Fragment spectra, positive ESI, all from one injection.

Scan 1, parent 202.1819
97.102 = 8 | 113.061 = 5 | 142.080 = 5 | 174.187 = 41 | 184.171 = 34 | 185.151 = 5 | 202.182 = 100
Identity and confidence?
The ion is C11H24NO2+. Confidence 0.92. RT = 3.2 min.
Annotated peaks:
  97.102 C7H13+
  174.187 C10H24NO+ (CO lost)
  184.171 C11H22NO+ (H2O lost)
  202.182 C11H24NO2+ precursor

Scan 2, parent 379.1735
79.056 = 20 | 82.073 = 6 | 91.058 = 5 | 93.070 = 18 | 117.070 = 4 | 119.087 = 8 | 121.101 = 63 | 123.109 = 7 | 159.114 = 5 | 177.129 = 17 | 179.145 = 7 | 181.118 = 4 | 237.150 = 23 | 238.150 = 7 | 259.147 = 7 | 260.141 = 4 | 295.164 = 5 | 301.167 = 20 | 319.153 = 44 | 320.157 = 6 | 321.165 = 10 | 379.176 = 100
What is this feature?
Likely formula C18H28O7 ([M+Na]+, ion C18H28NaO7+). Likely class: Carboxylic acids and derivatives. Confidence 0.95. RT = 3.2 min.
Annotated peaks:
  79.056 C6H7+
  93.070 C7H9+
  117.070 C9H9+
  119.087 C9H11+
  121.101 C9H13+
  177.129 C12H17O+
  179.145 C12H19O+
  237.150 C14H21O3+
  301.167 C15H25O6+ (C3H3NaO lost)
  319.153 C16H24NaO5+ (C2H4O2 lost)
  379.176 C18H28NaO7+ precursor

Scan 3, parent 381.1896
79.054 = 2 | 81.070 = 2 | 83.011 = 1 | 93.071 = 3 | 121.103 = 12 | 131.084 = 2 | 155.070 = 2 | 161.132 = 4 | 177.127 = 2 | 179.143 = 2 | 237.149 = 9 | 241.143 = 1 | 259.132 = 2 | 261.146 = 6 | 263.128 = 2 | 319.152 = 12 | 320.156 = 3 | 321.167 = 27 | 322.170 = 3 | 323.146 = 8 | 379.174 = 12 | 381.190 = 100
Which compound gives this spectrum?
Likely formula C18H30O7 ([M+Na]+, ion C18H30NaO7+). Confidence 0.96. RT = 3.2 min.
Annotated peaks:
  79.054 C6H7+
  81.070 C6H9+
  83.011 C2H4NaO2+
  93.071 C7H9+
  121.103 C9H13+
  155.070 C6H12NaO3+
  241.143 C11H22NaO4+
  259.132 C14H20NaO3+
  319.152 C16H24NaO5+ (C2H6O2 lost)
  321.167 C16H26NaO5+ (C2H4O2 lost)
  381.190 C18H30NaO7+ precursor
Structure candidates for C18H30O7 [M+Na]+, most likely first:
  2-[6-(2,4-diacetyloxybutyl)-3-methyloxan-2-yl]ethyl acetate, CC(=O)OCCC(CC1CCC(C)C(CCOC(C)=O)O1)OC(C)=O (0.16)
  not listed (0.84)

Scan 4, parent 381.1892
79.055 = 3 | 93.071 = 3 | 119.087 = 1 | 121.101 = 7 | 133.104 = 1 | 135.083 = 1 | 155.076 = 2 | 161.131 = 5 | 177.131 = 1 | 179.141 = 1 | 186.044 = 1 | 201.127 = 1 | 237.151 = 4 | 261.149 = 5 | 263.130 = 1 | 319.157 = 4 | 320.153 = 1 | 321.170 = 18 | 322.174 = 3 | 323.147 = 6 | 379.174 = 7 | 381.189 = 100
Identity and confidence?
Likely formula C18H30O7 ([M+Na]+, ion C18H30NaO7+). Confidence 0.96. RT = 3.2 min.
Annotated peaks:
  79.055 C6H7+
  93.071 C7H9+
  119.087 C9H11+
  121.101 C9H13+
  179.141 C10H20NaO+
  201.127 C12H18NaO+
  237.151 C14H21O3+
  263.130 C15H19O4+
  321.170 C16H26NaO5+ (C2H4O2 lost)
  323.147 C15H24NaO6+ (C3H6O lost)
  381.189 C18H30NaO7+ precursor
Structure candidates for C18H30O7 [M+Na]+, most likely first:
  2-[6-(2,4-diacetyloxybutyl)-3-methyloxan-2-yl]ethyl acetate, CC(=O)OCCC(CC1CCC(C)C(CCOC(C)=O)O1)OC(C)=O (0.16)
  not listed (0.84)

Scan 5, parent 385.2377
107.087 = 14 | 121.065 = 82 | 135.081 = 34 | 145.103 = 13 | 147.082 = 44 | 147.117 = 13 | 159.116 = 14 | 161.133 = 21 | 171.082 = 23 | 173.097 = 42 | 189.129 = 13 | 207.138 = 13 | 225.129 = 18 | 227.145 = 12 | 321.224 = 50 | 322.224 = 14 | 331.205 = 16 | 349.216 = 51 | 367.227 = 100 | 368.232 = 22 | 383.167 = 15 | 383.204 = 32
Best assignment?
The ion is C24H33O4+. Confidence 1.00. RT = 3.3 min.
Annotated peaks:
  107.087 C8H11+
  121.065 C8H9O+
  135.081 C9H11O+
  145.103 C11H13+
  147.082 C10H11O+
  147.117 C11H15+
  161.133 C12H17+
  171.082 C12H11O+
  173.097 C12H13O+
  189.129 C13H17O+
  207.138 C13H19O2+
  225.129 C16H17O+
  227.145 C16H19O+
  321.224 C23H29O+ (CH2O2 + H2O lost)
  349.216 C24H29O2+ (2 H2O lost)
  367.227 C24H31O3+ (H2O lost)

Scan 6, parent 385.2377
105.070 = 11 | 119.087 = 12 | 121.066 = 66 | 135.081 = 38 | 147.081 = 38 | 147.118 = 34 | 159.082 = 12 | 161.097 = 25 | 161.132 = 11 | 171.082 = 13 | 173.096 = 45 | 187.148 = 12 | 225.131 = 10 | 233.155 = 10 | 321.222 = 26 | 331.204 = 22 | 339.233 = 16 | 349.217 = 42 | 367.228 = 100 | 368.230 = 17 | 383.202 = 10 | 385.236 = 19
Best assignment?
The ion is C24H33O4+. Confidence 1.00. RT = 3.3 min.
Annotated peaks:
  105.070 C8H9+
  119.087 C9H11+
  121.066 C8H9O+
  135.081 C9H11O+
  147.081 C10H11O+
  147.118 C11H15+
  159.082 C11H11O+
  161.097 C11H13O+
  171.082 C12H11O+
  173.096 C12H13O+
  187.148 C14H19+
  233.155 C15H21O2+
  321.222 C23H29O+ (CH2O2 + H2O lost)
  339.233 C23H31O2+ (CH2O2 lost)
  349.217 C24H29O2+ (2 H2O lost)
  367.228 C24H31O3+ (H2O lost)
  385.236 C24H33O4+ precursor

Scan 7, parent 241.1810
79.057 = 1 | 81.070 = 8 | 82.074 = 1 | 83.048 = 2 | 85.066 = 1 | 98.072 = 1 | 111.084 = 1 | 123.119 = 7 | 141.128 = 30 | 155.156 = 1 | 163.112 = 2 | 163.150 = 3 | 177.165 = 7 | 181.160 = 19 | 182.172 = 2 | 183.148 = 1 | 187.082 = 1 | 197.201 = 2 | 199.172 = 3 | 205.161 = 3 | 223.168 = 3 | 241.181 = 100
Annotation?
The ion is C14H25O3+. Confidence 0.99. RT = 3.5 min.
Annotated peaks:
  81.070 C6H9+
  85.066 C5H9O+
  123.119 C9H15+
  141.128 C9H17O+
  163.112 C11H15O+ (C3H10O2 lost)
  163.150 C12H19+ (C2H6O3 lost)
  177.165 C13H21+ (CH2O2 + H2O lost)
  181.160 C12H21O+ (C2H4O2 lost)
  199.172 C12H23O2+ (C2H2O lost)
  205.161 C14H21O+ (2 H2O lost)
  241.181 C14H25O3+ precursor

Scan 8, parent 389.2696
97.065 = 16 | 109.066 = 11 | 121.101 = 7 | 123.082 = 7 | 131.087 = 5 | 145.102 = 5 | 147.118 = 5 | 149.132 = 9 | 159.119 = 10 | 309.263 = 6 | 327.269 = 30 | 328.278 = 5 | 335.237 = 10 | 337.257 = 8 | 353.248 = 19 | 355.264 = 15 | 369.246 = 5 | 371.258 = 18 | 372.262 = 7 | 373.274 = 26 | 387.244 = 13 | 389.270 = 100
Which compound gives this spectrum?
The ion is C24H37O4+. Likely class: Steroids and steroid derivatives. Confidence 0.94. RT = 3.5 min.
Annotated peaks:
  97.065 C6H9O+
  109.066 C7H9O+
  121.101 C9H13+
  123.082 C8H11O+
  131.087 C10H11+
  145.102 C11H13+
  147.118 C11H15+
  159.119 C12H15+
  327.269 C23H35O+ (CH2O3 lost)
  328.278 C23H36O+•
  335.237 C24H31O+ (3 H2O lost)
  353.248 C24H33O2+ (2 H2O lost)
  371.258 C24H35O3+ (H2O lost)
  389.270 C24H37O4+ precursor

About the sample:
Sample origin: Homo sapiens
MS platform: maXis
Extract: 90% ethanol
Method: RP C18 LC-MS/MS positive, maXis qTOF
Material: feces (swab extract)
Data set: AMG 500 antibiotics 09222016
